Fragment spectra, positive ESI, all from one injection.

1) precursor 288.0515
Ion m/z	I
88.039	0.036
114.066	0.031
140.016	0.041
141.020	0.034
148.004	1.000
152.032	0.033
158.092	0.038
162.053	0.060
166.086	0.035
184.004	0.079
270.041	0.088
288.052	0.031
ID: C9H15NNaO6S+; most likely C9H15NO6S as [M+Na]+. No structure assigned. Energy setting: 30.
Annotated peaks: 140.016 C6H6NOS+; 162.053 C7H9NNaO2+; 184.004 C5H7NNaO3S+; 270.041 C9H13NNaO5S+ loss of H2O; 288.052 C9H15NNaO6S+ (precursor)

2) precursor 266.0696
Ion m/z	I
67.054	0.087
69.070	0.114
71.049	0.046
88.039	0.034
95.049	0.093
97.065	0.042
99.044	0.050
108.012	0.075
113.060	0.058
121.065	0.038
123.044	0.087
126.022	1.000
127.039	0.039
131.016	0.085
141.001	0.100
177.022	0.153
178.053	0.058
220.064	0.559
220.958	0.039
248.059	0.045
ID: C9H16NO6S+; most likely C9H15NO6S as [M+H]+. No structure assigned. Energy setting: 30.
Structure candidates for C9H15NO6S [M+H]+, most likely first: O=C(O)CC=CCCC(=O)NCCS(=O)(=O)O (in silico): 0.10; not listed: 0.90
Annotated peaks: 67.054 C5H7+; 69.070 C5H9+; 71.049 C4H7O+; 95.049 C6H7O+; 97.065 C6H9O+; 99.044 C5H7O2+; 108.012 C2H6NO2S+; 113.060 C6H9O2+; 123.044 C7H7O2+; 126.022 C2H8NO3S+; 131.016 C5H7O2S+; 141.001 C6H5O2S+; 177.022 C6H9O4S+ loss of C3H7NO2; 178.053 C6H12NO3S+ loss of C3H4O3; 220.064 C8H14NO4S+ loss of CH2O2; 248.059 C9H14NO5S+ loss of H2O

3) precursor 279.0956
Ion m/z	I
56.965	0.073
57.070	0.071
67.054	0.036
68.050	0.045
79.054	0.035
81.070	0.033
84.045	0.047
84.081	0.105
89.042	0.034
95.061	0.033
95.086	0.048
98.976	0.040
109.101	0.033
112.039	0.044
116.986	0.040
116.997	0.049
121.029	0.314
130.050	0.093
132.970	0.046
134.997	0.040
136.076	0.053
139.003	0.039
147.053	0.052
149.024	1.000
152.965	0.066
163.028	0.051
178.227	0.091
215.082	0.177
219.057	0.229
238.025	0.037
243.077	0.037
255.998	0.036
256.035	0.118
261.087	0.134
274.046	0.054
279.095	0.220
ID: C11H16N2NaO5+; most likely C11H16N2O5 as [M+Na]+. No structure assigned. Energy setting: 40.
Structure candidates for C11H16N2O5 [M+Na]+, most likely first: 1-(beta-Ribofuranosyl)-1,4-dihydronicotinamide, NC(=O)C1=CN(C2OC(CO)C(O)C2O)C=CC1: 0.32; O=C(NC1OC(CO)C(O)C1O)C1C=CC=NC1: 0.08; C=C1NC(=O)C(C)=CN1C1OC(CO)C(O)C1O: 0.06; not listed: 0.54
Annotated peaks: 57.070 C4H9+; 68.050 C4H6N+; 84.045 C4H6NO+; 84.081 C5H10N+; 95.086 C7H11+; 112.039 C5H6NO2+; 121.029 C7H5O2+; 130.050 C5H8NO3+; 136.076 C8H10NO+; 147.053 C6H8N2NaO+; 149.024 C8H5O3+; 279.095 C11H16N2NaO5+ (precursor)

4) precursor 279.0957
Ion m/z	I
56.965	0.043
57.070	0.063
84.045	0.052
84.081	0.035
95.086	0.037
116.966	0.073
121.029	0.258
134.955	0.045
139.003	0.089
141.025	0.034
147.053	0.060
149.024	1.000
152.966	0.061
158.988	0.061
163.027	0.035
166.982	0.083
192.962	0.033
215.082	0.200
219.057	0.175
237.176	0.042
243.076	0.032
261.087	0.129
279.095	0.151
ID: C11H16N2NaO5+; most likely C11H16N2O5 as [M+Na]+. No structure assigned. Energy setting: 40.
Structure candidates for C11H16N2O5 [M+Na]+, most likely first: 1-(beta-Ribofuranosyl)-1,4-dihydronicotinamide, NC(=O)C1=CN(C2OC(CO)C(O)C2O)C=CC1: 0.32; O=C(NC1OC(CO)C(O)C1O)C1C=CC=NC1: 0.08; C=C1NC(=O)C(C)=CN1C1OC(CO)C(O)C1O: 0.06; not listed: 0.54
Annotated peaks: 57.070 C4H9+; 84.045 C4H6NO+; 121.029 C7H5O2+; 147.053 C6H8N2NaO+; 149.024 C8H5O3+; 279.095 C11H16N2NaO5+ (precursor)

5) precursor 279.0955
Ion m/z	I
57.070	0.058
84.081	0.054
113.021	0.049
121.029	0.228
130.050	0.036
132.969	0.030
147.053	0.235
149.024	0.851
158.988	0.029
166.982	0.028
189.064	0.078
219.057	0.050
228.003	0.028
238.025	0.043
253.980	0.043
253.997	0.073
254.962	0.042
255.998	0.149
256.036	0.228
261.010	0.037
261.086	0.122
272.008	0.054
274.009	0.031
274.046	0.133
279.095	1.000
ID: C11H16N2NaO5+; most likely C11H16N2O5 as [M+Na]+. No structure assigned. Energy setting: 30.
Structure candidates for C11H16N2O5 [M+Na]+, most likely first: 1-(beta-Ribofuranosyl)-1,4-dihydronicotinamide, NC(=O)C1=CN(C2OC(CO)C(O)C2O)C=CC1: 0.32; O=C(NC1OC(CO)C(O)C1O)C1C=CC=NC1: 0.08; C=C1NC(=O)C(C)=CN1C1OC(CO)C(O)C1O: 0.06; not listed: 0.54
Annotated peaks: 57.070 C4H9+; 84.081 C5H10N+; 113.021 C3H6NaO3+; 121.029 C7H5O2+; 130.050 C5H8NO3+; 147.053 C6H8N2NaO+; 149.024 C8H5O3+; 189.064 C8H10N2NaO2+ loss of C3H6O3; 279.095 C11H16N2NaO5+ (precursor)

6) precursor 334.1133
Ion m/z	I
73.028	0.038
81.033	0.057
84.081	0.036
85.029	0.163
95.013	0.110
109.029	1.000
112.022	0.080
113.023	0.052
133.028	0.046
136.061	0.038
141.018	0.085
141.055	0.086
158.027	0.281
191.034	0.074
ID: C13H20NO9+; most likely C13H16O9 as [M+NH4]+. No structure assigned. Class: Organooxygen compounds. Energy setting: 50.
Structure candidates for C13H16O9 [M+NH4]+, most likely first: 2-methoxyhydroquinone glucuronide, COc1cc(OC2OC(C(=O)O)C(O)C(O)C2O)ccc1O: 0.12; not listed: 0.88
Annotated peaks: 81.033 C5H5O+; 85.029 C4H5O2+; 95.013 C5H3O2+; 109.029 C6H5O2+; 113.023 C5H5O3+; 133.028 C8H5O2+; 141.018 C6H5O4+; 141.055 C7H9O3+; 191.034 C10H7O4+

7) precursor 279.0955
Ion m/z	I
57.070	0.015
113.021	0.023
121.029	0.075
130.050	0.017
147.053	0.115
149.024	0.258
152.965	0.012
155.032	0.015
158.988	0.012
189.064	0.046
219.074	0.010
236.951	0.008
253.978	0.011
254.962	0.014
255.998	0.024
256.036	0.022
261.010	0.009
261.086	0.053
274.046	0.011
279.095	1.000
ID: C11H16N2NaO5+; most likely C11H16N2O5 as [M+Na]+. No structure assigned. Energy setting: 25.
Structure candidates for C11H16N2O5 [M+Na]+, most likely first: 1-(beta-Ribofuranosyl)-1,4-dihydronicotinamide, NC(=O)C1=CN(C2OC(CO)C(O)C2O)C=CC1: 0.32; O=C(NC1OC(CO)C(O)C1O)C1C=CC=NC1: 0.08; C=C1NC(=O)C(C)=CN1C1OC(CO)C(O)C1O: 0.06; not listed: 0.54
Annotated peaks: 57.070 C4H9+; 113.021 C3H6NaO3+; 121.029 C7H5O2+; 130.050 C5H8NO3+; 147.053 C6H8N2NaO+; 149.024 C8H5O3+; 155.032 C5H8NaO4+; 189.064 C8H10N2NaO2+ loss of C3H6O3; 219.074 C9H12N2NaO3+ loss of C2H4O2; 261.086 C11H14N2NaO4+ loss of H2O; 279.095 C11H16N2NaO5+ (precursor)

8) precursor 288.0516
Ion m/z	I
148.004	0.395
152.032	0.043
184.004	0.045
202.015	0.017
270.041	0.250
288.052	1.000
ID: C9H15NNaO6S+; most likely C9H15NO6S as [M+Na]+. No structure assigned. Energy setting: 15.
Annotated peaks: 148.004 C2H7NNaO3S+; 152.032 C5H7NNaO3+; 184.004 C5H7NNaO3S+; 202.015 C5H9NNaO4S+ loss of C4H6O2; 270.041 C9H13NNaO5S+ loss of H2O; 288.052 C9H15NNaO6S+ (precursor)

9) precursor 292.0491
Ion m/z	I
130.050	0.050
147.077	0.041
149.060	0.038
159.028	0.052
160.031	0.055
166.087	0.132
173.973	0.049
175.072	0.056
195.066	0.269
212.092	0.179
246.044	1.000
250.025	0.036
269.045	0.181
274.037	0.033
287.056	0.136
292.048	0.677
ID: C10H14NO7S+; most likely C10H13NO7S as [M+H]+. No structure assigned. Class: Carboxylic acids and derivatives. Energy setting: 15.
Annotated peaks: 130.050 C5H8NO3+; 159.028 C6H7O5+; 166.087 C9H12NO2+; 195.066 C10H11O4+ loss of H3NO3S; 212.092 C10H14NO4+ loss of SO3; 246.044 C9H12NO5S+ loss of CH2O2; 292.048 C10H14NO7S+ (precursor)

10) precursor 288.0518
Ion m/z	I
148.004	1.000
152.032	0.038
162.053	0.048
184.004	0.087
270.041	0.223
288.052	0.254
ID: C9H15NNaO6S+; most likely C9H15NO6S as [M+Na]+. No structure assigned. Energy setting: 25.
Annotated peaks: 148.004 C2H7NNaO3S+; 162.053 C7H9NNaO2+; 184.004 C5H7NNaO3S+; 270.041 C9H13NNaO5S+ loss of H2O; 288.052 C9H15NNaO6S+ (precursor)

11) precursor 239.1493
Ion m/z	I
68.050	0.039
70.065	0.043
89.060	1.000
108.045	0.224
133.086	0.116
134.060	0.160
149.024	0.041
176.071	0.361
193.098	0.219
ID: C10H23O6+; most likely C10H22O6 as [M+H]+. No structure assigned. Energy setting: 30.
Structure candidates for C10H22O6 [M+H]+, most likely first: pentaethylene glycol, OCCOCCOCCOCCOCCO: 0.43; not listed: 0.57
Annotated peaks: 89.060 C4H9O2+; 133.086 C6H13O3+

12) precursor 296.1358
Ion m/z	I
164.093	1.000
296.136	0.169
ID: C12H18N5O4+; most likely C12H17N5O4 as [M+H]+. No structure assigned. Energy setting: 20.
Structure candidates for C12H17N5O4 [M+H]+, most likely first: N6,N6-Dimethyladenosine, CN(C)c1ncnc2c1ncn2C1OC(CO)C(O)C1O: 0.28; n6-ethyladenosine, CCNc1ncnc2c1ncn2C1OC(CO)C(O)C1O: 0.04; not listed: 0.68
Annotated peaks: 164.093 C7H10N5+; 296.136 C12H18N5O4+ (precursor)

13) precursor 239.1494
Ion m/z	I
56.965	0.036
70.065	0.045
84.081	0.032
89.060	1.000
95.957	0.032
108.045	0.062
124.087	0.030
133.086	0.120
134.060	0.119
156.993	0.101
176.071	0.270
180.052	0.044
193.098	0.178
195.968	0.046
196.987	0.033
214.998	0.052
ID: C10H23O6+; most likely C10H22O6 as [M+H]+. No structure assigned. Energy setting: 30.
Structure candidates for C10H22O6 [M+H]+, most likely first: pentaethylene glycol, OCCOCCOCCOCCOCCO: 0.43; not listed: 0.57
Annotated peaks: 89.060 C4H9O2+; 133.086 C6H13O3+

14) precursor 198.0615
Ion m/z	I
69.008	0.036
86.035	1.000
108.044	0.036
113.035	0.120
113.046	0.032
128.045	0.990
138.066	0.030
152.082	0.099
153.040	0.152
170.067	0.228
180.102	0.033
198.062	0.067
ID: C6H8N5O3+; most likely C6H7N5O3 as [M+H]+. No structure assigned. Energy setting: 30.
Structure candidates for C6H7N5O3 [M+H]+, most likely first: CN1C(=O)NC(=O)C12N=C(N)NC2=O: 0.08; CN1C(=O)NC2=NNC=NC2(O)C1=O: 0.07; not listed: 0.85
Annotated peaks: 113.035 C4H5N2O2+ loss of C2H3N3O; 128.045 C4H6N3O2+ loss of C2H2N2O; 153.040 C5H5N4O2+ loss of CH3NO; 170.067 C5H8N5O2+ loss of CO; 198.062 C6H8N5O3+ (precursor)

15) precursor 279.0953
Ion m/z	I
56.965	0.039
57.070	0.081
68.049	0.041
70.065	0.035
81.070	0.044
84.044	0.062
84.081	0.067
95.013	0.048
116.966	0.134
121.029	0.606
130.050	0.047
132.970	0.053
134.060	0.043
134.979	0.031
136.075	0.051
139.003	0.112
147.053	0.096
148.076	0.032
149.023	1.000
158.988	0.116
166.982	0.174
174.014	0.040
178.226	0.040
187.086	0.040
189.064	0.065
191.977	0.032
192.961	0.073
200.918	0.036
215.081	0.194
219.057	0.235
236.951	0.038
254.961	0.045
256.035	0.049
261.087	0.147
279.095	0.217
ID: C11H16N2NaO5+; most likely C11H16N2O5 as [M+Na]+. No structure assigned. Energy setting: 40.
Structure candidates for C11H16N2O5 [M+Na]+, most likely first: 1-(beta-Ribofuranosyl)-1,4-dihydronicotinamide, NC(=O)C1=CN(C2OC(CO)C(O)C2O)C=CC1: 0.32; O=C(NC1OC(CO)C(O)C1O)C1C=CC=NC1: 0.08; C=C1NC(=O)C(C)=CN1C1OC(CO)C(O)C1O: 0.06; not listed: 0.54
Annotated peaks: 57.070 C4H9+; 68.049 C4H6N+; 81.070 C6H9+; 84.044 C4H6NO+; 84.081 C5H10N+; 95.013 C5H3O2+; 121.029 C7H5O2+; 130.050 C5H8NO3+; 134.060 C8H8NO+; 136.075 C8H10NO+; 147.053 C6H8N2NaO+; 149.023 C8H5O3+; 166.982 C4H2NNaO5+•; 187.086 C11H11N2O+ loss of H5NaO4; 189.064 C8H10N2NaO2+ loss of C3H6O3; 279.095 C11H16N2NaO5+ (precursor)

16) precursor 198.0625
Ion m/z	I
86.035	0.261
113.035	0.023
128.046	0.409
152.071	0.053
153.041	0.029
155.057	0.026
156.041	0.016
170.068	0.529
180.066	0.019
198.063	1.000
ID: C6H8N5O3+; most likely C6H7N5O3 as [M+H]+. No structure assigned. Energy setting: 15.
Structure candidates for C6H7N5O3 [M+H]+, most likely first: CN1C(=O)NC(=O)C12N=C(N)NC2=O: 0.08; CN1C(=O)NC2=NNC=NC2(O)C1=O: 0.07; not listed: 0.85
Annotated peaks: 113.035 C4H5N2O2+ loss of C2H3N3O; 128.046 C4H6N3O2+ loss of C2H2N2O; 153.041 C5H5N4O2+ loss of CH3NO; 155.057 C5H7N4O2+ loss of HNCO; 170.068 C5H8N5O2+ loss of CO; 198.063 C6H8N5O3+ (precursor)

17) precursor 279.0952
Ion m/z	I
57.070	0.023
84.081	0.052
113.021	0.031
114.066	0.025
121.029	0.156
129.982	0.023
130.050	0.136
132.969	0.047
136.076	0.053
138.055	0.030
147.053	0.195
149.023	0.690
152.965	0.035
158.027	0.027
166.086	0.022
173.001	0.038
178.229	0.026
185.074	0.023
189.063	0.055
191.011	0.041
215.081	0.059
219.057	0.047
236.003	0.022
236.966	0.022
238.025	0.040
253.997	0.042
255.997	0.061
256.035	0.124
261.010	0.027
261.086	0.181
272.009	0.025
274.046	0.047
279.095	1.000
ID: C11H16N2NaO5+; most likely C11H16N2O5 as [M+Na]+. No structure assigned. Energy setting: 30.
Structure candidates for C11H16N2O5 [M+Na]+, most likely first: 1-(beta-Ribofuranosyl)-1,4-dihydronicotinamide, NC(=O)C1=CN(C2OC(CO)C(O)C2O)C=CC1: 0.32; O=C(NC1OC(CO)C(O)C1O)C1C=CC=NC1: 0.08; C=C1NC(=O)C(C)=CN1C1OC(CO)C(O)C1O: 0.06; not listed: 0.54
Annotated peaks: 84.081 C5H10N+; 113.021 C3H6NaO3+; 121.029 C7H5O2+; 130.050 C5H8NO3+; 136.076 C8H10NO+; 138.055 C7H8NO2+; 147.053 C6H8N2NaO+; 149.023 C8H5O3+; 189.063 C8H10N2NaO2+ loss of C3H6O3; 279.095 C11H16N2NaO5+ (precursor)

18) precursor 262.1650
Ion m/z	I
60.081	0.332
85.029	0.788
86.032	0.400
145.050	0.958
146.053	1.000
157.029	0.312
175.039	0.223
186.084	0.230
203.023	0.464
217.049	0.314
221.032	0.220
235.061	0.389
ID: Level 3: CAR 5:0;O | C12H23NO5 | [M+H]+. The places of the oxygens and of any double bond are not determined. Energy setting: 10.
Annotated peaks: 60.081 C3H10N+; 85.029 C4H5O2+; 145.050 C6H9O4+

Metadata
Organism listed for the study: Homo sapiens
Title: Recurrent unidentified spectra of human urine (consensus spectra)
